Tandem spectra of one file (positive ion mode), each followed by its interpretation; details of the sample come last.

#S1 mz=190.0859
81.034 = 100 = C5H5O+; 122.060 = 61 = C7H8NO+ (loss of C4H4O); 148.076 = 3; 190.086 = 15 = C11H12NO2+ (precursor)
Call: Ion formula C11H12NO2+; adduct and structure open. tR 8.4 min.
Possible structures for C11H11NO2 [M+H]+ (probability): 4-(furan-2-ylmethylamino)phenol, Oc1ccc(NCc2ccco2)cc1, p=7% | 2-Acetyl-1-furfurylpyrrole, CC(=O)c1cccn1Cc1ccco1, p=5% | not listed, p=88%

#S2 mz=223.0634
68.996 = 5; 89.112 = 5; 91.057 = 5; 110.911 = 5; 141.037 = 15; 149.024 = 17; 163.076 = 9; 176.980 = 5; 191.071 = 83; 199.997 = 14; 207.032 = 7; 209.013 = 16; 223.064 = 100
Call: No confident match or formula. tR 8.4 min.

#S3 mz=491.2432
67.055 = 7 = C5H7+; 69.034 = 11 = C4H5O+; 79.055 = 7 = C6H7+; 91.055 = 9 = C7H7+; 105.070 = 8 = C8H9+; 117.070 = 8 = C9H9+; 119.086 = 7 = C9H11+; 129.070 = 7 = C10H9+; 131.085 = 13 = C10H11+; 133.101 = 7 = C10H13+; 143.086 = 10 = C11H11+; 145.101 = 13 = C11H13+; 147.081 = 7 = C10H11O+; 171.044 = 19 = C11H7O2+; 201.055 = 15 = C12H9O3+; 203.070 = 15 = C12H11O3+; 281.117 = 8 = C18H17O3+; 297.114 = 10; 321.114 = 6; 323.128 = 20 = C20H19O4+; 473.236 = 6; 491.243 = 100 = C30H35O6+ (precursor)
Call: Ion formula probably C30H35O6+. tR 9.0 min.

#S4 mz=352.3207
67.055 = 5 = C5H7+; 72.081 = 100 = C4H10N+; 81.070 = 8 = C6H9+; 90.091 = 21 = C4H12NO+; 95.086 = 6 = C7H11+; 109.101 = 4; 307.263 = 15 = C20H35O2+ (loss of C2H7N); 352.321 = 59 = C22H42NO2+ (precursor)
Call: Ion formula C22H42NO2+; adduct and structure open. Likely class: Fatty Acyls. tR 10.4 min.

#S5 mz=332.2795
67.055 = 23 = C5H7+; 69.070 = 12 = C5H9+; 81.070 = 44 = C6H9+; 83.086 = 7 = C6H11+; 93.070 = 12 = C7H9+; 95.086 = 39 = C7H11+; 97.101 = 13 = C7H13+; 107.085 = 11 = C8H11+; 109.101 = 25 = C8H13+; 121.101 = 12 = C9H13+; 123.117 = 19 = C9H15+; 125.096 = 13 = C8H13O+; 135.116 = 9 = C10H15+; 137.132 = 13 = C10H17+; 139.112 = 11 = C9H15O+; 147.117 = 8 = C11H15+; 173.132 = 7 = C13H17+; 189.111 = 9 = C9H17O4+; 243.211 = 6 = C18H27+ (loss of H11NO4); 261.222 = 14 = C18H29O+ (loss of H9NO3); 279.232 = 100 = C18H31O2+ (loss of 2 H2O + NH3); 297.241 = 15
Call: Likely formula C18H34O4 ([M+NH4]+, ion C18H38NO4+). tR 10.4 min.

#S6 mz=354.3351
69.070 = 4 = C5H9+; 72.081 = 100 = C4H10N+; 81.070 = 4 = C6H9+; 90.091 = 20 = C4H12NO+; 98.097 = 7 = C6H12N+; 262.225 = 5; 309.279 = 37 = C20H37O2+ (loss of C2H7N); 340.142 = 3; 354.338 = 58 = C22H44NO2+ (precursor)
Call: Likely formula C22H43NO2 ([M+H]+, ion C22H44NO2+). Likely class: Fatty Acyls. tR 10.7 min.
Possible structures for C22H43NO2 [M+H]+ (probability): 1-(dimethylamino)ethyl (Z)-octadec-9-enoate, CCCCCCCCC=CCCCCCCCC(=O)OC(C)N(C)C, p=37% | 2-(dimethylamino)ethyl (Z)-octadec-9-enoate, CCCCCCCCC=CCCCCCCCC(=O)OCCN(C)C, p=14% | not listed, p=49%

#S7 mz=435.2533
91.054 = 3; 137.024 = 8 = C7H5O3+; 137.060 = 100 = C8H9O2+; 217.086 = 14 = C13H13O3+; 229.160 = 3; 237.164 = 4; 417.242 = 5 = C28H33O3+ (loss of H2O); 435.255 = 30 = C28H35O4+ (precursor)
Call: Level 4: C28H35O4+. tR 11.0 min.

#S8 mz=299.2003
81.034 = 20 = C5H5O+; 81.070 = 3 = C6H9+; 91.054 = 3 = C7H7+; 95.049 = 10 = C6H7O+; 105.070 = 3 = C8H9+; 107.086 = 2 = C8H11+; 117.070 = 2 = C9H9+; 119.085 = 2 = C9H11+; 131.086 = 4 = C10H11+; 145.101 = 3 = C11H13+; 149.096 = 4 = C10H13O+; 157.101 = 2 = C12H13+; 187.148 = 6 = C14H19+; 197.133 = 2 = C15H17+; 199.148 = 3 = C15H19+; 209.132 = 2 = C16H17+ (loss of C4H10O2); 225.164 = 3 = C17H21+ (loss of C3H6O2); 235.148 = 2 = C18H19+ (loss of C2H8O2); 253.196 = 3 = C19H25+ (loss of CH2O2); 263.179 = 3 = C20H23+ (loss of 2 H2O); 281.191 = 9 = C20H25O+ (loss of H2O); 299.201 = 100 = C20H27O2+ (precursor)
Call: Ion formula C20H27O2+; adduct and structure open. tR 11.2 min.

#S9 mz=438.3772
89.060 = 100; 133.086 = 78; 151.097 = 6 = C6H15O4+; 177.112 = 5; 195.123 = 4 = C8H19O5+; 239.149 = 83 = C10H23O6+
Call: Likely formula C23H48O6 ([M+NH4]+, ion C23H52NO6+). Likely class: Organooxygen compounds. tR 11.7 min.
Possible structures for C23H48O6 [M+NH4]+ (probability): 2-[2-[2-[2-(2-tridecoxyethoxy)ethoxy]ethoxy]ethoxy]ethanol, CCCCCCCCCCCCCOCCOCCOCCOCCOCCO, p=13% | CCCCCCCCCCCC(C)OCCOCCOCCOCCOCCO (in silico), p=8% | CCCCCCCC(CCCCC)OCCOCCOCCOCCOCCO, p=3% | not listed, p=76%

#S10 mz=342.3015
57.070 = 4 = C4H9+; 60.045 = 7; 86.060 = 100 = C4H8NO+; 87.044 = 7 = C4H7O2+; 95.086 = 3 = C7H11+; 104.071 = 30 = C4H10NO2+; 109.102 = 3 = C8H13+; 342.303 = 12 = C20H40NO3+ (precursor)
Call: C20H39NO3, seen as [M+H]+. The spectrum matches GABA-C16:0, CCCCCCCCCCCCCCCC(=O)NCCCC(=O)O (MSI level 2). Ambiguous: N-Stearoylglycine fits too. tR 11.7 min.

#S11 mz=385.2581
79.055 = 4; 81.070 = 5 = C6H9+; 84.114 = 3; 109.065 = 67 = C7H9O+; 125.060 = 4; 137.060 = 8 = C8H9O2+; 153.055 = 14 = C8H9O3+; 155.070 = 6 = C8H11O3+; 181.050 = 100 = C9H9O4+; 199.060 = 6 = C9H11O5+; 210.923 = 3; 255.124 = 14; 262.962 = 3
Call: Likely formula C21H36O6 ([M+H]+, ion C21H37O6+). tR 11.8 min.
Possible structures for C21H36O6 [M+H]+ (probability): tributyl cyclohexane-1,2,3-tricarboxylate, CCCCOC(=O)C1CCCC(C(=O)OCCCC)C1C(=O)OCCCC, p=22% | tributyl cyclohexane-1,2,4-tricarboxylate, CCCCOC(=O)C1CCC(C(=O)OCCCC)C(C(=O)OCCCC)C1, p=15% | tris(2-methylpropyl) cyclohexane-1,2,3-tricarboxylate, CC(C)COC(=O)C1CCCC(C(=O)OCC(C)C)C1C(=O)OCC(C)C, p=9% | tributyl cyclohexane-1,3,5-tricarboxylate, CCCCOC(=O)C1CC(C(=O)OCCCC)CC(C(=O)OCCCC)C1, p=6% | tris(2-methylpropyl) cyclohexane-1,2,4-tricarboxylate, CC(C)COC(=O)C1CCC(C(=O)OCC(C)C)C(C(=O)OCC(C)C)C1, p=6% | not listed, p=42%

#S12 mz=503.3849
146.060 = 8 = C9H8NO+; 162.055 = 31 = C9H8NO2+; 173.070 = 5 = C10H9N2O+; 174.055 = 100 = C10H8NO2+; 191.082 = 26 = C10H11N2O2+; 358.893 = 3; 485.372 = 4
Call: Ion formula C30H51N2O4+; adduct and structure open. tR 12.1 min.

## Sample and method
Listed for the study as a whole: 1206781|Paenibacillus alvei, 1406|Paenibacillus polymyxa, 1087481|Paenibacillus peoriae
Mass spectrometer: Q Exactive
Preparation in this study: Cultures in spent coffee grounds extracted with methanol-water; reverse-phase C18 LC-MS/MS on a Q Exactive in positive ion mode.
Treatment: uninoculated control
Method: C18 positive mode Q Exactive
Material: spent coffee grounds
Extract: methanol-water 1:1
Time: 6 days
Project: Paenibacillus in spent coffee grounds
